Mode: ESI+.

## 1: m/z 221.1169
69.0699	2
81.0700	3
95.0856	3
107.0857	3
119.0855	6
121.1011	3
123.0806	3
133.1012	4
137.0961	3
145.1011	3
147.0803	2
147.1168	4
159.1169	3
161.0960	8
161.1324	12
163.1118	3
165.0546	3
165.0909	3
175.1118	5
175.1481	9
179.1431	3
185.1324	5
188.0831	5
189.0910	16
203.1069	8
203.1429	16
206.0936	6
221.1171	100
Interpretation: Ion formula C13H17O3+; adduct and structure open. Estimated probability 1.00. tR 15.7 min.
Peak assignments: m/z 221.1171 precursor | m/z 206.0936 C12H14O3+• | m/z 203.1069 C13H15O2+ (H2O lost) | m/z 189.0910 C12H13O2+ (CH4O lost) | m/z 188.0831 C12H12O2+• | m/z 175.1118 C12H15O+ (CH2O2 lost) | m/z 165.0909 C10H13O2+ (C3H4O lost) | m/z 165.0546 C9H9O3+ (C4H8 lost) | m/z 163.1118 C11H15O+ (C2H2O2 lost) | m/z 161.0960 C11H13O+ (C2H4O2 lost) | m/z 159.1169 C12H15+ (CH2O3 lost) | m/z 147.1168 C11H15+ (C2H2O3 lost) | m/z 147.0803 C10H11O+ (C3H6O2 lost) | m/z 145.1011 C11H13+ (C2H4O3 lost) | m/z 137.0961 C9H13O+ (C4H4O2 lost) | m/z 133.1012 C10H13+ (C3H4O3 lost) | m/z 123.0806 C8H11O+ (C5H6O2 lost) | m/z 121.1011 C9H13+ (C4H4O3 lost) | m/z 119.0855 C9H11+ (C4H6O3 lost) | m/z 107.0857 C8H11+ (C5H6O3 lost) | m/z 95.0856 C7H11+ (C6H6O3 lost) | m/z 81.0700 C6H9+ (C7H8O3 lost) | m/z 69.0699 C5H9+ (C8H8O3 lost)

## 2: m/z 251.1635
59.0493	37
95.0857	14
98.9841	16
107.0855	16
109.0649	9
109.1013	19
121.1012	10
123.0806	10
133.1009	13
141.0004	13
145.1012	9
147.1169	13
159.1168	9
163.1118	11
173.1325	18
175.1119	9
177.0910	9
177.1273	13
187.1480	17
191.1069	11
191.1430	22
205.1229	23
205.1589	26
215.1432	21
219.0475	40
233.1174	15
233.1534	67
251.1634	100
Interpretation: C15H23O3+; most likely C15H22O3 as [M+H]+. No structure assigned. Estimated probability 0.94. tR 15.7 min.
Peak assignments: m/z 251.1634 precursor | m/z 233.1534 C15H21O2+ (H2O lost) | m/z 215.1432 C15H19O+ (2 H2O lost) | m/z 205.1589 C14H21O+ (CH2O2 lost) | m/z 205.1229 C13H17O2+ (C2H6O lost) | m/z 191.1430 C13H19O+ (C2H4O2 lost) | m/z 191.1069 C12H15O2+ (C3H8O lost) | m/z 187.1480 C14H19+ (CH2O2 + H2O lost) | m/z 177.1273 C12H17O+ (C3H6O2 lost) | m/z 177.0910 C11H13O2+ (C4H10O lost) | m/z 175.1119 C12H15O+ (C3H8O2 lost) | m/z 173.1325 C13H17+ (C2H6O3 lost) | m/z 163.1118 C11H15O+ (C4H8O2 lost) | m/z 159.1168 C12H15+ (C3H8O3 lost) | m/z 147.1169 C11H15+ (C4H8O3 lost) | m/z 145.1012 C11H13+ (C4H10O3 lost) | m/z 133.1009 C10H13+ (C5H10O3 lost) | m/z 123.0806 C8H11O+ (C7H12O2 lost) | m/z 121.1012 C9H13+ (C6H10O3 lost) | m/z 109.1013 C8H13+ (C7H10O3 lost) | m/z 109.0649 C7H9O+ (C8H14O2 lost) | m/z 107.0855 C8H11+ (C7H12O3 lost) | m/z 95.0857 C7H11+ (C8H12O3 lost) | m/z 59.0493 C3H7O+ (C12H16O2 lost)

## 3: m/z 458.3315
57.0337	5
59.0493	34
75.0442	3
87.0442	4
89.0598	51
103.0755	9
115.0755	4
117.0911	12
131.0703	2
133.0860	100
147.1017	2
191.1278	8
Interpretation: C21H48NO9+; most likely C21H44O9 as [M+NH4]+. No structure assigned. Estimated probability 0.97. tR 15.7 min.
Peak assignments: m/z 191.1278 C9H19O4+ | m/z 133.0860 C6H13O3+ | m/z 117.0911 C6H13O2+ | m/z 103.0755 C5H11O2+ | m/z 89.0598 C4H9O2+ | m/z 87.0442 C4H7O2+ | m/z 59.0493 C3H7O+ | m/z 57.0337 C3H5O+
Candidates for C21H44O9 [M+NH4]+, with the chance of each: CC(CO)OCC(C)OCC(C)OCC(C)OCC(C)OCCOCCOCCO (in silico) (9%) | CC(O)COC(C)COC(C)COC(C)COC(C)COCCOCCOCCO (in silico) (4%) | something else (87%)

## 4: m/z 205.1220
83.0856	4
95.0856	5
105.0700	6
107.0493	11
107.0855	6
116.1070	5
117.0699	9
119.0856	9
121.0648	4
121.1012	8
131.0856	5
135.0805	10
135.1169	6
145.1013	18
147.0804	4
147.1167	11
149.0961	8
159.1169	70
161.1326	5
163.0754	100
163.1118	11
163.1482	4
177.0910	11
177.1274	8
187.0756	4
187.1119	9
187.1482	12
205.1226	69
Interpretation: Ion formula C13H17O2+; adduct and structure open. Estimated probability 1.00. Possibly an in-source product of scan 2. tR 15.7 min.
Peak assignments: m/z 205.1226 precursor | m/z 187.1119 C13H15O+ (H2O lost) | m/z 177.1274 C12H17O+ (CO lost) | m/z 177.0910 C11H13O2+ (C2H4 lost) | m/z 163.1118 C11H15O+ (C2H2O lost) | m/z 163.0754 C10H11O2+ (C3H6 lost) | m/z 161.1326 C12H17+ (CO2 lost) | m/z 159.1169 C12H15+ (CH2O2 lost) | m/z 149.0961 C10H13O+ (C3H4O lost) | m/z 147.1167 C11H15+ (C2H2O2 lost) | m/z 145.1013 C11H13+ (C2H4O2 lost) | m/z 135.1169 C10H15+ (C3H2O2 lost) | m/z 135.0805 C9H11O+ (C4H6O lost) | m/z 131.0856 C10H11+ (C3H6O2 lost) | m/z 121.1012 C9H13+ (C4H4O2 lost) | m/z 119.0856 C9H11+ (C4H6O2 lost) | m/z 117.0699 C9H9+ (C4H8O2 lost) | m/z 107.0855 C8H11+ (C5H6O2 lost) | m/z 107.0493 C7H7O+ (C6H10O lost) | m/z 105.0700 C8H9+ (C5H8O2 lost) | m/z 95.0856 C7H11+ (C6H6O2 lost) | m/z 83.0856 C6H11+ (C7H6O2 lost)

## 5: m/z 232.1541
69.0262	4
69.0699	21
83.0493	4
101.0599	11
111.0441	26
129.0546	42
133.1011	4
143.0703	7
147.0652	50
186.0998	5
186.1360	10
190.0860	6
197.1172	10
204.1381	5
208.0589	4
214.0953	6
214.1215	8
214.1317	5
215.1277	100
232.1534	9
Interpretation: Ion formula C11H22NO4+; adduct and structure open. Estimated probability 0.99. tR 15.7 min.
Peak assignments: m/z 232.1534 precursor | m/z 215.1277 C11H19O4+ (NH3 lost) | m/z 197.1172 C11H17O3+ (H2O + NH3 lost) | m/z 147.0652 C6H11O4+ (C5H11N lost) | m/z 143.0703 C7H11O3+ (C4H11NO lost) | m/z 129.0546 C6H9O3+ (C5H13NO lost) | m/z 111.0441 C6H7O2+ (C5H15NO2 lost) | m/z 101.0599 C5H9O2+ (C6H13NO2 lost) | m/z 83.0493 C5H7O+ (C6H15NO3 lost) | m/z 69.0699 C5H9+ (C6H13NO4 lost)

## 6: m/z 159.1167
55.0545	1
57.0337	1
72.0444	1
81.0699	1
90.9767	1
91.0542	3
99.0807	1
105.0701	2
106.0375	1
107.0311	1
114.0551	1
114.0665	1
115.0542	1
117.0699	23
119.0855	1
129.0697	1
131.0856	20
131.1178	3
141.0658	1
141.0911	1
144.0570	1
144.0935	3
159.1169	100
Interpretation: Ion formula C12H15+; adduct and structure open. Estimated probability 1.00. tR 15.8 min.
Peak assignments: m/z 159.1169 precursor | m/z 144.0935 C11H12+• | m/z 131.0856 C10H11+ (C2H4 lost) | m/z 117.0699 C9H9+ (C3H6 lost) | m/z 105.0701 C8H9+ (C4H6 lost) | m/z 91.0542 C7H7+ (C5H8 lost) | m/z 81.0699 C6H9+ (C6H6 lost) | m/z 55.0545 C4H7+ (C8H8 lost)

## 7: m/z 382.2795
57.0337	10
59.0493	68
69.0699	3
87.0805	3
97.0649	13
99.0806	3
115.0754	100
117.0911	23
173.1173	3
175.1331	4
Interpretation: C18H40NO7+; most likely C18H36O7 as [M+NH4]+. No structure assigned. Class: Organooxygen compounds. Estimated probability 0.98. tR 15.8 min.
Peak assignments: m/z 117.0911 C6H13O2+ | m/z 115.0754 C6H11O2+ | m/z 97.0649 C6H9O+ | m/z 59.0493 C3H7O+ | m/z 57.0337 C3H5O+

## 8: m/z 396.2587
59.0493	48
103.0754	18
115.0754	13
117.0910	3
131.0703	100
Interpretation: C18H38NO8+; most likely C18H34O8 as [M+NH4]+. No structure assigned. Estimated probability 0.93. tR 15.8 min.
Peak assignments: m/z 131.0703 C6H11O3+ | m/z 115.0754 C6H11O2+ | m/z 103.0754 C5H11O2+ | m/z 59.0493 C3H7O+

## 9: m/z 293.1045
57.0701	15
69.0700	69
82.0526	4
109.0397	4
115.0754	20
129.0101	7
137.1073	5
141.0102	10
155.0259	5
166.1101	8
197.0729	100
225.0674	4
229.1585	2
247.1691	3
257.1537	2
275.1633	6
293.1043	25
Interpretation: Climbazole, C15H17ClN2O2, [M+H]+, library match (level 2). SMILES CC(C)(C)C(=O)C(Oc1ccc(Cl)cc1)n1ccnc1 Regioisomers cannot be ruled out by MS2. tR 15.8 min.
Peak assignments: m/z 293.1043 precursor | m/z 225.0674 C12H14ClO2+ from *C(Oc1ccc(Cl)cc1)C(=O)C(C)(C)C | m/z 197.0729 C11H14ClO+ (C4H4N2O lost) | m/z 155.0259 C8H8ClO+ (C7H10N2O lost) | m/z 141.0102 C7H6ClO+ (C8H12N2O lost) | m/z 137.1073 C8H13N2+ (C7H5ClO2 lost) | m/z 129.0101 C6H6ClO+ from *Oc1ccc(Cl)cc1 | m/z 115.0754 C6H11O2+ (C9H7ClN2 lost) | m/z 109.0397 C5H5N2O+ (C10H13ClO lost) | m/z 69.0700 C5H9+ | m/z 57.0701 C4H9+ from *C(C)(C)C

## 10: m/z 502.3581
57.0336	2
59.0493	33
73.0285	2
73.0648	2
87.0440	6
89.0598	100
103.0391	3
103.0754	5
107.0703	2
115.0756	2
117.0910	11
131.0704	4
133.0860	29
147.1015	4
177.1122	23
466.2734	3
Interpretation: C23H52NO10+; most likely C23H48O10 as [M+NH4]+. No structure assigned. Estimated probability 0.93. tR 15.8 min.
Peak assignments: m/z 177.1122 C8H17O4+ | m/z 147.1015 C7H15O3+ | m/z 133.0860 C6H13O3+ | m/z 131.0704 C6H11O3+ | m/z 117.0910 C6H13O2+ | m/z 103.0754 C5H11O2+ | m/z 89.0598 C4H9O2+ | m/z 87.0440 C4H7O2+ | m/z 59.0493 C3H7O+

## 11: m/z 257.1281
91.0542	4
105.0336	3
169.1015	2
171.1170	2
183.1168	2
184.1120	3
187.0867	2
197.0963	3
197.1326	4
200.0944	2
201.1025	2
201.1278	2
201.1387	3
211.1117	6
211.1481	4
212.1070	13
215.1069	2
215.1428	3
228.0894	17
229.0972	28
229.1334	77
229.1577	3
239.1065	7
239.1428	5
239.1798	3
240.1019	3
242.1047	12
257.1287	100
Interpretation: Ion formula C15H17N2O2+; adduct and structure open. Estimated probability 1.00. tR 15.8 min.
Peak assignments: m/z 257.1287 precursor | m/z 242.1047 C14H14N2O2+• | m/z 240.1019 C15H14NO2+ (NH3 lost) | m/z 229.1334 C14H17N2O+ (CO lost) | m/z 229.0972 C13H13N2O2+ (C2H4 lost) | m/z 228.0894 C13H12N2O2+• | m/z 212.1070 C14H14NO+ (CH3NO lost) | m/z 201.1387 C13H17N2+ (C2O2 lost) | m/z 105.0336 C7H5O+ (C8H12N2O lost) | m/z 91.0542 C7H7+ (C8H10N2O2 lost)

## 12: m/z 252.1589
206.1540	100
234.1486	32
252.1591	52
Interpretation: C14H22NO3+; most likely C14H21NO3 as [M+H]+. No structure assigned. Estimated probability 0.93. tR 15.9 min.
Peak assignments: m/z 252.1591 precursor | m/z 234.1486 C14H20NO2+ (H2O lost) | m/z 206.1540 C13H20NO+ (CH2O2 lost)
Candidates for C14H21NO3 [M+H]+, with the chance of each: CC(C)CC(NCCc1ccc(O)cc1)C(=O)O (10%) | 8-(5-hydroxy-6-methyl-2-pyridinyl)octanoic acid, Cc1nc(CCCCCCCC(=O)O)ccc1O (6%) | 2-[(2-hydroxy-2-phenylethyl)amino]-4-methylpentanoic acid, CC(C)CC(NCC(O)c1ccccc1)C(=O)O (5%) | something else (79%)

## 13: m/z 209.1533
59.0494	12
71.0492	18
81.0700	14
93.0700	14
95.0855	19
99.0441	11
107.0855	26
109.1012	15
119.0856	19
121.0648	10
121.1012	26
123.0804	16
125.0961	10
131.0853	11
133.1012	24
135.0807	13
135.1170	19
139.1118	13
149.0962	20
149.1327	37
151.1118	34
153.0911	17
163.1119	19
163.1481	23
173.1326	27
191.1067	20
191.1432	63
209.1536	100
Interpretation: Ion formula C13H21O2+; adduct and structure open. Estimated probability 1.00. tR 15.9 min.
Peak assignments: m/z 209.1536 precursor | m/z 191.1432 C13H19O+ (H2O lost) | m/z 173.1326 C13H17+ (2 H2O lost) | m/z 163.1481 C12H19+ (CH2O2 lost) | m/z 163.1119 C11H15O+ (C2H6O lost) | m/z 153.0911 C9H13O2+ (C4H8 lost) | m/z 151.1118 C10H15O+ (C3H6O lost) | m/z 149.1327 C11H17+ (C2H4O2 lost) | m/z 149.0962 C10H13O+ (C3H8O lost) | m/z 139.1118 C9H15O+ (C4H6O lost) | m/z 135.1170 C10H15+ (C3H6O2 lost) | m/z 135.0807 C9H11O+ (C4H10O lost) | m/z 133.1012 C10H13+ (C3H8O2 lost) | m/z 131.0853 C10H11+ (C3H10O2 lost) | m/z 125.0961 C8H13O+ (C5H8O lost) | m/z 123.0804 C8H11O+ (C5H10O lost) | m/z 121.1012 C9H13+ (C4H8O2 lost) | m/z 121.0648 C8H9O+ (C5H12O lost) | m/z 119.0856 C9H11+ (C4H10O2 lost) | m/z 109.1012 C8H13+ (C5H8O2 lost) | m/z 107.0855 C8H11+ (C5H10O2 lost) | m/z 99.0441 C5H7O2+ (C8H14 lost) | m/z 95.0855 C7H11+ (C6H10O2 lost) | m/z 93.0700 C7H9+ (C6H12O2 lost) | m/z 81.0700 C6H9+ (C7H12O2 lost) | m/z 71.0492 C4H7O+ (C9H14O lost) | m/z 59.0494 C3H7O+ (C10H14O lost)

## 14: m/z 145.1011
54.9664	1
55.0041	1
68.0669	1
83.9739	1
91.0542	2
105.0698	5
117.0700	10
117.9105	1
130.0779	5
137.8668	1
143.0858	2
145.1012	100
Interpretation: Ion formula C11H13+; adduct and structure open. Estimated probability 1.00. tR 15.9 min.
Peak assignments: m/z 145.1012 precursor | m/z 130.0779 C10H10+• | m/z 117.0700 C9H9+ (C2H4 lost) | m/z 105.0698 C8H9+ (C3H4 lost) | m/z 91.0542 C7H7+ (C4H6 lost)

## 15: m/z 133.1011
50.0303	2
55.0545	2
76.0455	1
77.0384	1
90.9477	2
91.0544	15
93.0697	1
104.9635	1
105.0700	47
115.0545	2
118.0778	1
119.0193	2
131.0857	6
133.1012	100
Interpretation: Ion formula C10H13+; adduct and structure open. Estimated probability 1.00. tR 15.9 min.
Peak assignments: m/z 133.1012 precursor | m/z 105.0700 C8H9+ (C2H4 lost) | m/z 91.0544 C7H7+ (C3H6 lost) | m/z 55.0545 C4H7+ (C6H6 lost)

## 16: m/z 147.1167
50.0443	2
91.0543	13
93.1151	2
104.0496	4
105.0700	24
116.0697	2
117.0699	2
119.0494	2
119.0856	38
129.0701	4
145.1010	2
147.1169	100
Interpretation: Ion formula C11H15+; adduct and structure open. Estimated probability 1.00. tR 16.0 min.
Peak assignments: m/z 147.1169 precursor | m/z 119.0856 C9H11+ (C2H4 lost) | m/z 117.0699 C9H9+ (C2H6 lost) | m/z 105.0700 C8H9+ (C3H6 lost) | m/z 91.0543 C7H7+ (C4H8 lost)

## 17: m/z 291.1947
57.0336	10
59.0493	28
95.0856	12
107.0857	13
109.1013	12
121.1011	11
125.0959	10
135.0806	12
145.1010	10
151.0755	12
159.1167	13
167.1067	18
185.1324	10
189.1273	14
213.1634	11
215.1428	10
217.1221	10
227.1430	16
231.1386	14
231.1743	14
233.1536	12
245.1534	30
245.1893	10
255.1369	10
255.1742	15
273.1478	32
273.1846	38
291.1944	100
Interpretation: Ion formula C18H27O3+; adduct and structure open. Estimated probability 1.00. tR 16.0 min.
Peak assignments: m/z 291.1944 precursor | m/z 273.1846 C18H25O2+ (H2O lost) | m/z 255.1742 C18H23O+ (2 H2O lost) | m/z 245.1893 C17H25O+ (CH2O2 lost) | m/z 245.1534 C16H21O2+ (C2H6O lost) | m/z 233.1536 C15H21O2+ (C3H6O lost) | m/z 231.1743 C16H23O+ (C2H4O2 lost) | m/z 231.1386 C15H19O2+ (C3H8O lost) | m/z 227.1430 C16H19O+ (C2H8O2 lost) | m/z 217.1221 C14H17O2+ (C4H10O lost) | m/z 215.1428 C15H19O+ (C3H8O2 lost) | m/z 213.1634 C16H21+ (C2H6O3 lost) | m/z 189.1273 C13H17O+ (C5H10O2 lost) | m/z 185.1324 C14H17+ (C4H10O3 lost) | m/z 167.1067 C10H15O2+ (C8H12O lost) | m/z 159.1167 C12H15+ (C6H12O3 lost) | m/z 151.0755 C9H11O2+ (C9H16O lost) | m/z 145.1010 C11H13+ (C7H14O3 lost) | m/z 135.0806 C9H11O+ (C9H16O2 lost) | m/z 125.0959 C8H13O+ (C10H14O2 lost) | m/z 121.1011 C9H13+ (C9H14O3 lost) | m/z 109.1013 C8H13+ (C10H14O3 lost) | m/z 107.0857 C8H11+ (C10H16O3 lost) | m/z 95.0856 C7H11+ (C11H16O3 lost) | m/z 59.0493 C3H7O+ | m/z 57.0336 C3H5O+

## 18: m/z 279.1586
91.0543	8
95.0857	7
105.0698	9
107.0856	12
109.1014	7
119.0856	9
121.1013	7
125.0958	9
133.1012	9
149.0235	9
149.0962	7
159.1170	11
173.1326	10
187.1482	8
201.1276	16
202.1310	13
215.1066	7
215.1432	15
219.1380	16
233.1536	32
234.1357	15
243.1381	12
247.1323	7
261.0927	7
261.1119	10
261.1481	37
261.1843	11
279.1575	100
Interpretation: Ion formula C16H23O4+; adduct and structure open. Estimated probability 0.99. tR 16.0 min.
Peak assignments: m/z 279.1575 precursor | m/z 261.1481 C16H21O3+ (H2O lost) | m/z 247.1323 C15H19O3+ (CH4O lost) | m/z 243.1381 C16H19O2+ (2 H2O lost) | m/z 233.1536 C15H21O2+ (CH2O2 lost) | m/z 219.1380 C14H19O2+ (C2H4O2 lost) | m/z 215.1432 C15H19O+ (CH2O2 + H2O lost) | m/z 215.1066 C14H15O2+ (C2H8O2 lost) | m/z 201.1276 C14H17O+ (C2H6O3 lost) | m/z 187.1482 C14H19+ (C2H4O4 lost) | m/z 173.1326 C13H17+ (C3H6O4 lost) | m/z 159.1170 C12H15+ (C4H8O4 lost) | m/z 149.0962 C10H13O+ (C6H10O3 lost) | m/z 149.0235 C8H5O3+ (C8H18O lost) | m/z 133.1012 C10H13+ (C6H10O4 lost) | m/z 125.0958 C8H13O+ (C8H10O3 lost) | m/z 121.1013 C9H13+ (C7H10O4 lost) | m/z 119.0856 C9H11+ (C7H12O4 lost) | m/z 109.1014 C8H13+ (C8H10O4 lost) | m/z 107.0856 C8H11+ (C8H12O4 lost) | m/z 105.0698 C8H9+ (C8H14O4 lost) | m/z 95.0857 C7H11+ (C9H12O4 lost) | m/z 91.0543 C7H7+ (C9H16O4 lost)

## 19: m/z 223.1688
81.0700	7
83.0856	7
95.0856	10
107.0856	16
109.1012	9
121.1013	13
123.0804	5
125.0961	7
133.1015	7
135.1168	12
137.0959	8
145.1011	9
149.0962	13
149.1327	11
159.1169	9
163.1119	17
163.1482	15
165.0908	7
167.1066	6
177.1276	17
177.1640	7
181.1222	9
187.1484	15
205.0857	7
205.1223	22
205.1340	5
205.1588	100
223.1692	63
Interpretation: C14H23O2+; most likely C14H22O2 as [M+H]+. No structure assigned. Estimated probability 0.85. tR 16.1 min.
Peak assignments: m/z 223.1692 precursor | m/z 205.1588 C14H21O+ (H2O lost) | m/z 187.1484 C14H19+ (2 H2O lost) | m/z 181.1222 C11H17O2+ (C3H6 lost) | m/z 177.1640 C13H21+ (CH2O2 lost) | m/z 177.1276 C12H17O+ (C2H6O lost) | m/z 167.1066 C10H15O2+ (C4H8 lost) | m/z 165.0908 C10H13O2+ (C4H10 lost) | m/z 163.1482 C12H19+ (C2H4O2 lost) | m/z 163.1119 C11H15O+ (C3H8O lost) | m/z 159.1169 C12H15+ (C2H8O2 lost) | m/z 149.1327 C11H17+ (C3H6O2 lost) | m/z 149.0962 C10H13O+ (C4H10O lost) | m/z 145.1011 C11H13+ (C3H10O2 lost) | m/z 137.0959 C9H13O+ (C5H10O lost) | m/z 135.1168 C10H15+ (C4H8O2 lost) | m/z 133.1015 C10H13+ (C4H10O2 lost) | m/z 125.0961 C8H13O+ (C6H10O lost) | m/z 123.0804 C8H11O+ (C6H12O lost) | m/z 121.1013 C9H13+ (C5H10O2 lost) | m/z 109.1012 C8H13+ (C6H10O2 lost) | m/z 107.0856 C8H11+ (C6H12O2 lost) | m/z 95.0856 C7H11+ (C7H12O2 lost) | m/z 83.0856 C6H11+ (C8H12O2 lost) | m/z 81.0700 C6H9+ (C8H14O2 lost)

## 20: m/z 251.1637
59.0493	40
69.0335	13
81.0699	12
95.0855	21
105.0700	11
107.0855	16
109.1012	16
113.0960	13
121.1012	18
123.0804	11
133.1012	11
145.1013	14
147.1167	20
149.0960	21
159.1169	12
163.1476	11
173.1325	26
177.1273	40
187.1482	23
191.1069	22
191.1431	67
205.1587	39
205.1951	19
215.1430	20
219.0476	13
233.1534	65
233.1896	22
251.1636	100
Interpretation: Level 3: related to the [M+H]+ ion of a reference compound, CC(C(=O)O)=C1CCC2(C)CCC(=O)C(C)C2C1=O, with +H2 -O (-13.9793 Da). Likely C15H22O3, observed as [M+H]+. The link is tentative. tR 16.1 min.
Peak assignments: m/z 251.1636 precursor | m/z 233.1534 C15H21O2+ (H2O lost) | m/z 215.1430 C15H19O+ (2 H2O lost) | m/z 205.1587 C14H21O+ (CH2O2 lost) | m/z 191.1431 C13H19O+ (C2H4O2 lost) | m/z 191.1069 C12H15O2+ (C3H8O lost) | m/z 187.1482 C14H19+ (CH2O2 + H2O lost) | m/z 177.1273 C12H17O+ (C3H6O2 lost) | m/z 173.1325 C13H17+ (C2H6O3 lost) | m/z 163.1476 C12H19+ (C3H4O3 lost) | m/z 159.1169 C12H15+ (C3H8O3 lost) | m/z 149.0960 C10H13O+ (C5H10O2 lost) | m/z 147.1167 C11H15+ (C4H8O3 lost) | m/z 145.1013 C11H13+ (C4H10O3 lost) | m/z 133.1012 C10H13+ (C5H10O3 lost) | m/z 123.0804 C8H11O+ (C7H12O2 lost) | m/z 121.1012 C9H13+ (C6H10O3 lost) | m/z 109.1012 C8H13+ (C7H10O3 lost) | m/z 107.0855 C8H11+ (C7H12O3 lost) | m/z 105.0700 C8H9+ (C7H14O3 lost) | m/z 95.0855 C7H11+ (C8H12O3 lost) | m/z 81.0699 C6H9+ (C9H14O3 lost)

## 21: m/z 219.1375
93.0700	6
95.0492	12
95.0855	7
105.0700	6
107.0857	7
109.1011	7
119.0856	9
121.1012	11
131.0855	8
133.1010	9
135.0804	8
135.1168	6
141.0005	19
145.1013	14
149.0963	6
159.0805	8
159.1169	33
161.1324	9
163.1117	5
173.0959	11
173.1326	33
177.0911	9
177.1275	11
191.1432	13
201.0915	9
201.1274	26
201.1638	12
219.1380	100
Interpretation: Ion formula C14H19O2+; adduct and structure open. Estimated probability 1.00. tR 16.1 min.
Peak assignments: m/z 219.1380 precursor | m/z 201.1274 C14H17O+ (H2O lost) | m/z 191.1432 C13H19O+ (CO lost) | m/z 177.1275 C12H17O+ (C2H2O lost) | m/z 177.0911 C11H13O2+ (C3H6 lost) | m/z 173.1326 C13H17+ (CH2O2 lost) | m/z 173.0959 C12H13O+ (C2H6O lost) | m/z 163.1117 C11H15O+ (C3H4O lost) | m/z 161.1324 C12H17+ (C2H2O2 lost) | m/z 159.1169 C12H15+ (C2H4O2 lost) | m/z 159.0805 C11H11O+ (C3H8O lost) | m/z 149.0963 C10H13O+ (C4H6O lost) | m/z 145.1013 C11H13+ (C3H6O2 lost) | m/z 135.1168 C10H15+ (C4H4O2 lost) | m/z 135.0804 C9H11O+ (C5H8O lost) | m/z 133.1010 C10H13+ (C4H6O2 lost) | m/z 131.0855 C10H11+ (C4H8O2 lost) | m/z 121.1012 C9H13+ (C5H6O2 lost) | m/z 119.0856 C9H11+ (C5H8O2 lost) | m/z 109.1011 C8H13+ (C6H6O2 lost) | m/z 107.0857 C8H11+ (C6H8O2 lost) | m/z 105.0700 C8H9+ (C6H10O2 lost) | m/z 95.0855 C7H11+ (C7H8O2 lost) | m/z 95.0492 C6H7O+ (C8H12O lost) | m/z 93.0700 C7H9+ (C7H10O2 lost)

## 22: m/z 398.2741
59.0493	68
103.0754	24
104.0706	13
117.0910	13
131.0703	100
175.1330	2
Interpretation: C18H40NO8+; most likely C18H36O8 as [M+NH4]+. No structure assigned. Class: Organooxygen compounds. Estimated probability 0.99. tR 16.1 min.
Peak assignments: m/z 131.0703 C6H11O3+ | m/z 117.0910 C6H13O2+ | m/z 103.0754 C5H11O2+ | m/z 59.0493 C3H7O+
Candidates for C18H36O8 [M+NH4]+, with the chance of each: CC(O)COC(C)COC(C)COC(C)COC(C)COC(C)C(=O)O (in silico) (20%) | CC(O)COC(C)COC(C)COC(C)C(=O)OC(C)COC(C)CO (3%) | something else (77%)

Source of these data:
MS platform: Q Exactive HF
Extract: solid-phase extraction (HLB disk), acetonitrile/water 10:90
Setting: river, Luxembourg monitoring
Method: LC-HRMS Q Exactive HF, positive mode
Material: river surface water
Dataset: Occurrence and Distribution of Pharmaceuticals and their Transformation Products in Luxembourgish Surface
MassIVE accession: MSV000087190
